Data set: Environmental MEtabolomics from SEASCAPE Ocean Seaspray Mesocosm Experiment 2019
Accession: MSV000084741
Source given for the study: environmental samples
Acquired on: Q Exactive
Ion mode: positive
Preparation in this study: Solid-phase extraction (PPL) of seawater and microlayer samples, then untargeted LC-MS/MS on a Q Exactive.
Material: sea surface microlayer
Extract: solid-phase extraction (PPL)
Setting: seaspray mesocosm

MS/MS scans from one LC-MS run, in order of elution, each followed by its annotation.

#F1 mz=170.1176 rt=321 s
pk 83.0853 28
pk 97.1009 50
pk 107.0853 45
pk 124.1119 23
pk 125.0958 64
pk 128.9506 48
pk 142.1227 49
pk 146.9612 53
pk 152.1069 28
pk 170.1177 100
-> Ion formula C9H16NO2+; adduct and structure open.
Ranked candidates for C9H17NO3 [M+H-H2O]+: 9-amino-9-oxononanoic acid, NC(=O)CCCCCCCC(=O)O (0.10); other (0.90)
Fragment ions: 83.0853 C6H11+; 97.1009 C7H13+; 107.0853 C8H11+; 124.1119 C8H14N+; 125.0958 C8H13O+; 142.1227 C8H16NO+; 152.1069 C9H14NO+; 170.1177 C9H16NO2+ (precursor)

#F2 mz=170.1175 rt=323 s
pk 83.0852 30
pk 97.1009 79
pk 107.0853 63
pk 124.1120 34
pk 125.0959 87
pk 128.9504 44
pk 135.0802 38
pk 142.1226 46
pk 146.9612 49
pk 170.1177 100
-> Ion formula C9H16NO2+; adduct and structure open.
Fragment ions: 83.0852 C6H11+; 97.1009 C7H13+; 107.0853 C8H11+; 124.1120 C8H14N+; 125.0959 C8H13O+; 135.0802 C9H11O+; 142.1226 C8H16NO+; 170.1177 C9H16NO2+ (precursor)

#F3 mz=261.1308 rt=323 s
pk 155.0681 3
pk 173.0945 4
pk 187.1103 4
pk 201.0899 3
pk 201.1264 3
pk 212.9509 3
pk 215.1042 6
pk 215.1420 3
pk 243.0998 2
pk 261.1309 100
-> No annotation.

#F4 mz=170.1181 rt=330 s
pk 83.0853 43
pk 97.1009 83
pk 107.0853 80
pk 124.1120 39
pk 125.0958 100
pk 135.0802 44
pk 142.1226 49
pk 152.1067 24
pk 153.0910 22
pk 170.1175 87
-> Ion formula C9H16NO2+; adduct and structure open.
Ranked candidates for C9H17NO3 [M+H-H2O]+: 9-amino-9-oxononanoic acid, NC(=O)CCCCCCCC(=O)O (0.10); other (0.90)
Fragment ions: 83.0853 C6H11+; 97.1009 C7H13+; 107.0853 C8H11+; 124.1120 C8H14N+; 125.0958 C8H13O+; 135.0802 C9H11O+; 142.1226 C8H16NO+; 152.1067 C9H14NO+; 153.0910 C9H13O2+; 170.1175 C9H16NO2+ (precursor)

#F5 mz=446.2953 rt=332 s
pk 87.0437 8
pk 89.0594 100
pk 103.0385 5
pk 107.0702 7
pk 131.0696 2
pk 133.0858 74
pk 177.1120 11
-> Ion C19H44NO10+, likely [M+NH4]+ of C19H40O10; structure open. Likely class: Organooxygen compounds.
Ranked candidates for C19H40O10 [M+NH4]+: CC(O)COCCOCCOCCOCCOCCOCCOCCOCCO (0.27); CC(CO)OCCOCCOCCOCCOCCOCCOCCOCCO (in silico) (0.09); nonaethylene glycol monomethyl ether, COCCOCCOCCOCCOCCOCCOCCOCCOCCO (0.07); OCCCOCCOCCOCCOCCOCCOCCOCCOCCO (in silico) (0.04); other (0.53)
Fragment ions: 87.0437 C4H7O2+; 89.0594 C4H9O2+; 103.0385 C4H7O3+; 107.0702 C4H11O3+; 133.0858 C6H13O3+; 177.1120 C8H17O4+

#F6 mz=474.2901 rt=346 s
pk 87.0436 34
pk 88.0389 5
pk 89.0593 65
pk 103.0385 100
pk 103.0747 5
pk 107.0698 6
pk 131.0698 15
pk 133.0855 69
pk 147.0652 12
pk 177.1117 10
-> Ion C20H44NO11+, likely [M+NH4]+ of C20H40O11; structure open.
Ranked candidates for C20H40O11 [M+NH4]+: CCOC(=O)COCCOCCOCCOCCOCCOCCOCCOCCO (in silico) (0.19); other (0.81)
Fragment ions: 87.0436 C4H7O2+; 89.0593 C4H9O2+; 103.0385 C4H7O3+; 103.0747 C5H11O2+; 107.0698 C4H11O3+; 131.0698 C6H11O3+; 133.0855 C6H13O3+; 147.0652 C6H11O4+; 177.1117 C8H17O4+

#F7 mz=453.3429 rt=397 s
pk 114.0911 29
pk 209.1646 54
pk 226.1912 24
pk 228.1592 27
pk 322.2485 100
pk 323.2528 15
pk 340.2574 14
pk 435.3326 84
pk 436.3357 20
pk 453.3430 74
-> Ion formula C24H45N4O4+; adduct and structure open. Likely class: Lactams.
Fragment ions: 114.0911 C6H12NO+; 209.1646 C12H21N2O+; 226.1912 C12H24N3O+; 228.1592 C12H22NO3+; 322.2485 C18H32N3O2+; 435.3326 C24H43N4O3+; 453.3430 C24H45N4O4+ (precursor)

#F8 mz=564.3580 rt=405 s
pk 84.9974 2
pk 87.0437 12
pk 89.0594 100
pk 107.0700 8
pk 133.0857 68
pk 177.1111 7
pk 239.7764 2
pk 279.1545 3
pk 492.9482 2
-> dodecaethylene glycol, OCCOCCOCCOCCOCCOCCOCCOCCOCCOCCOCCOCCO; C24H50O13, [M+NH4]+. No standard was run. Likely class: Organooxygen compounds.
Ranked candidates for C24H50O13 [M+NH4]+: dodecaethylene glycol, OCCOCCOCCOCCOCCOCCOCCOCCOCCOCCOCCOCCO (0.95); other (0.05)
Fragment ions: 87.0437 C4H7O2+; 89.0594 C4H9O2+ from *CCOCCO; 107.0700 C4H11O3+ from *OCCOCCO; 133.0857 C6H13O3+ from *CCOCCOCCO; 177.1111 C8H17O4+ from *CCOCCOCCOCCO
